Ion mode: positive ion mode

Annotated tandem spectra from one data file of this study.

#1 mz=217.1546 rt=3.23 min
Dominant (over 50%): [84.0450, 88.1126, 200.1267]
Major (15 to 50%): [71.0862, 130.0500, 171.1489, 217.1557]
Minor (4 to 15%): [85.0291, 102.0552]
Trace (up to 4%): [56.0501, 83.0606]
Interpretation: Likely formula C10H20N2O3 ([M+H]+, ion C10H21N2O3+). Likely class: Carboxylic acids and derivatives. Estimated probability 1.00.
Annotated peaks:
  217.1557 precursor
  171.1489 C9H19N2O+ (loss of CH2O2)
  130.0500 C5H8NO3+ (loss of C5H13N)
  102.0552 C4H8NO2+
  88.1126 C5H14N+
  85.0291 C4H5O2+
  84.0450 C4H6NO+
  71.0862 C5H11+
Structure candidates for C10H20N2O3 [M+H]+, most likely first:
  2-amino-5-oxo-5-(pentylamino)pentanoic acid, CCCCCNC(=O)CCC(N)C(=O)O 0.17
  CC(C)CCNC(=O)CCC(N)C(=O)O (in silico) 0.08
  2-amino-5-(2-methylbutylamino)-5-oxopentanoic acid, CCC(C)CNC(=O)CCC(N)C(=O)O (in silico) 0.05
  other 0.70

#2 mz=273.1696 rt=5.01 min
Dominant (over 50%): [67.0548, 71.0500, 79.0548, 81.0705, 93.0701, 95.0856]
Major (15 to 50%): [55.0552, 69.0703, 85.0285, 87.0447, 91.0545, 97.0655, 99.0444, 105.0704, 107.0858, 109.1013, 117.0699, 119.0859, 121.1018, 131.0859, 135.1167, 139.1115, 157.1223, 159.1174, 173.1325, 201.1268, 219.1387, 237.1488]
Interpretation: Composition C14H25O5+; not identified further. Estimated probability 1.00.
Annotated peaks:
  237.1488 C14H21O3+ (loss of 2 H2O)
  219.1387 C14H19O2+ (loss of 3 H2O)
  201.1268 C14H17O+ (loss of H8O4)
  173.1325 C13H17+
  159.1174 C12H15+
  157.1223 C9H17O2+
  139.1115 C9H15O+
  135.1167 C10H15+
  131.0859 C10H11+
  121.1018 C9H13+
  119.0859 C9H11+
  117.0699 C9H9+
  109.1013 C8H13+
  107.0858 C8H11+
  105.0704 C8H9+
  99.0444 C5H7O2+
  97.0655 C6H9O+
  95.0856 C7H11+
  93.0701 C7H9+
  91.0545 C7H7+
  87.0447 C4H7O2+
  85.0285 C4H5O2+
  81.0705 C6H9+
  79.0548 C6H7+
  71.0500 C4H7O+
  69.0703 C5H9+
  67.0548 C5H7+
  55.0552 C4H7+

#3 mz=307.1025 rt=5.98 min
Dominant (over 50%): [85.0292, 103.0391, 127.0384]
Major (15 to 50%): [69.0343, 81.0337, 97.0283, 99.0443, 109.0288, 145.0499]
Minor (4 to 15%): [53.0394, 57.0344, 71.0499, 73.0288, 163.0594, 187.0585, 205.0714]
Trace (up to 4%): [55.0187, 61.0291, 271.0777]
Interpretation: Composition C12H19O9+; not identified further. Estimated probability 1.00.
Annotated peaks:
  205.0714 C8H13O6+
  163.0594 C6H11O5+
  145.0499 C6H9O4+
  127.0384 C6H7O3+
  109.0288 C6H5O2+
  103.0391 C4H7O3+
  99.0443 C5H7O2+
  97.0283 C5H5O2+
  85.0292 C4H5O2+
  81.0337 C5H5O+
  73.0288 C3H5O2+
  71.0499 C4H7O+
  69.0343 C4H5O+
  57.0344 C3H5O+
  53.0394 C4H5+

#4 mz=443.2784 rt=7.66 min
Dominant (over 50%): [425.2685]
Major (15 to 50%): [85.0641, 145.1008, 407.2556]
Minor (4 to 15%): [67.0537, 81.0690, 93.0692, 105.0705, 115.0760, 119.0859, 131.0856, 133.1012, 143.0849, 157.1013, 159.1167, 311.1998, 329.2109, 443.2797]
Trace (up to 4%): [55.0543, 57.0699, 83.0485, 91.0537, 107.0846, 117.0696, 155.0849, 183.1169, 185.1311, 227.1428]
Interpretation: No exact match. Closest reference: lobosamide D, CC1=CC2(C)C(C=CC(C)C(O)C(O)C(O)CC(O)C=CC=C1)C=CC1C(=O)N3C(C)CC(O)C3C12 ([M+H]+ 500.3007), shifted by -57.0215 (-C2H3NO). So [M+H]+ of C27H38O5. Treat the relationship as a lead only.
Annotated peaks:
  443.2797 precursor
  425.2685 C27H37O4+ (loss of H2O)
  227.1428 C16H19O+
  183.1169 C14H15+
  159.1167 C12H15+
  157.1013 C12H13+
  155.0849 C12H11+
  145.1008 C11H13+
  143.0849 C11H11+
  133.1012 C10H13+
  131.0856 C10H11+
  119.0859 C9H11+
  117.0696 C9H9+
  105.0705 C8H9+
  93.0692 C7H9+
  91.0537 C7H7+
  81.0690 C6H9+

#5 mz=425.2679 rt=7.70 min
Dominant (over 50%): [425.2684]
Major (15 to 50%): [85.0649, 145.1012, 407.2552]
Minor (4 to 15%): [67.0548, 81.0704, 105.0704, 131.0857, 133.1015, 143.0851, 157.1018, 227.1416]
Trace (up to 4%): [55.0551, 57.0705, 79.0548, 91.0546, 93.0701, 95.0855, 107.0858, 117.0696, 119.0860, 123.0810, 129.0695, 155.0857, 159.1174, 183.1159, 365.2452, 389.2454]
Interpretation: Composition C27H37O4+; not identified further. Estimated probability 0.96.
Annotated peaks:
  425.2684 precursor
  159.1174 C12H15+
  157.1018 C12H13+
  155.0857 C12H11+
  145.1012 C11H13+
  143.0851 C11H11+
  133.1015 C10H13+
  131.0857 C10H11+
  129.0695 C10H9+
  123.0810 C8H11O+
  119.0860 C9H11+
  117.0696 C9H9+
  107.0858 C8H11+
  105.0704 C8H9+
  95.0855 C7H11+
  93.0701 C7H9+
  91.0546 C7H7+
  85.0649 C5H9O+
  81.0704 C6H9+
  79.0548 C6H7+
  67.0548 C5H7+
  57.0705 C4H9+
  55.0551 C4H7+

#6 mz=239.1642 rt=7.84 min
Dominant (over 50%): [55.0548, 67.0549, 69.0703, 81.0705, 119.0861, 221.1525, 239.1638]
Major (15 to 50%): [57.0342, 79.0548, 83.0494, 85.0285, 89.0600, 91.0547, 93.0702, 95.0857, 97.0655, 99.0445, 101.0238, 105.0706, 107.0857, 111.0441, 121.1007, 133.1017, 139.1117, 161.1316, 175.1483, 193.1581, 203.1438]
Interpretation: Composition C14H23O3+; not identified further. Estimated probability 1.00.
Annotated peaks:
  239.1638 precursor
  203.1438 C14H19O+ (loss of 2 H2O)
  193.1581 C13H21O+ (loss of CH2O2)
  175.1483 C13H19+ (loss of CH2O2 + H2O)
  139.1117 C9H15O+
  133.1017 C10H13+
  121.1007 C9H13+
  119.0861 C9H11+
  111.0441 C6H7O2+
  107.0857 C8H11+
  105.0706 C8H9+
  101.0238 C4H5O3+
  99.0445 C5H7O2+
  97.0655 C6H9O+
  95.0857 C7H11+
  93.0702 C7H9+
  91.0547 C7H7+
  85.0285 C4H5O2+
  83.0494 C5H7O+
  81.0705 C6H9+
  79.0548 C6H7+
  69.0703 C5H9+
  67.0549 C5H7+
  57.0342 C3H5O+
  55.0548 C4H7+

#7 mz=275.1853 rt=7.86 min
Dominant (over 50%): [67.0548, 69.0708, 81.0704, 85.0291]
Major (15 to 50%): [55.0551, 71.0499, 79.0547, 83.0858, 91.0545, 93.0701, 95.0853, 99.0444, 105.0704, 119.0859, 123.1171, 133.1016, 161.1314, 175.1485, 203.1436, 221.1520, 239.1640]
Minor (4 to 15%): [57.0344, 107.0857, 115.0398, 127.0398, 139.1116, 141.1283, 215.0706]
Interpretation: Likely formula C14H26O5 ([M+H]+, ion C14H27O5+). Estimated probability 0.91.
Annotated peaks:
  239.1640 C14H23O3+ (loss of 2 H2O)
  203.1436 C14H19O+ (loss of H8O4)
  175.1485 C13H19+
  141.1283 C9H17O+
  139.1116 C9H15O+
  133.1016 C10H13+
  127.0398 C6H7O3+
  123.1171 C9H15+
  119.0859 C9H11+
  115.0398 C5H7O3+
  107.0857 C8H11+
  105.0704 C8H9+
  99.0444 C5H7O2+
  95.0853 C7H11+
  93.0701 C7H9+
  91.0545 C7H7+
  85.0291 C4H5O2+
  83.0858 C6H11+
  81.0704 C6H9+
  79.0547 C6H7+
  71.0499 C4H7O+
  69.0708 C5H9+
  67.0548 C5H7+
  57.0344 C3H5O+
  55.0551 C4H7+

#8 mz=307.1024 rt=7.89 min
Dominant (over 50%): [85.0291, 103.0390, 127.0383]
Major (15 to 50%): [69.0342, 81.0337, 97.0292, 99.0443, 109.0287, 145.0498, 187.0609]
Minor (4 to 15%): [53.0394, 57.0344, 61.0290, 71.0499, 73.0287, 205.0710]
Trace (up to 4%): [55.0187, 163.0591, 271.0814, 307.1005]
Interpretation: Composition C12H19O9+; not identified further. Estimated probability 1.00.
Annotated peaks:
  307.1005 precursor
  205.0710 C8H13O6+
  187.0609 C8H11O5+
  145.0498 C6H9O4+
  127.0383 C6H7O3+
  109.0287 C6H5O2+
  103.0390 C4H7O3+
  99.0443 C5H7O2+
  97.0292 C5H5O2+
  85.0291 C4H5O2+
  81.0337 C5H5O+
  73.0287 C3H5O2+
  71.0499 C4H7O+
  69.0342 C4H5O+
  61.0290 C2H5O2+
  57.0344 C3H5O+
  53.0394 C4H5+
Structure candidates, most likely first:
  CC(O)(CC(=O)O)CC(=O)OCC1OC(O)C(O)C(O)C1O as [M+H-H2O]+ 0.30
  OCC1=CC(O)C(O)C(OC2C(CO)OC(O)C(O)C2O)O1 as [M+H-H2O]+ 0.04
  CC(=O)OCC1OC(OC2COC(=O)C2)C(O)C(O)C1O as [M+H]+ (in silico) 0.04
  other 0.62
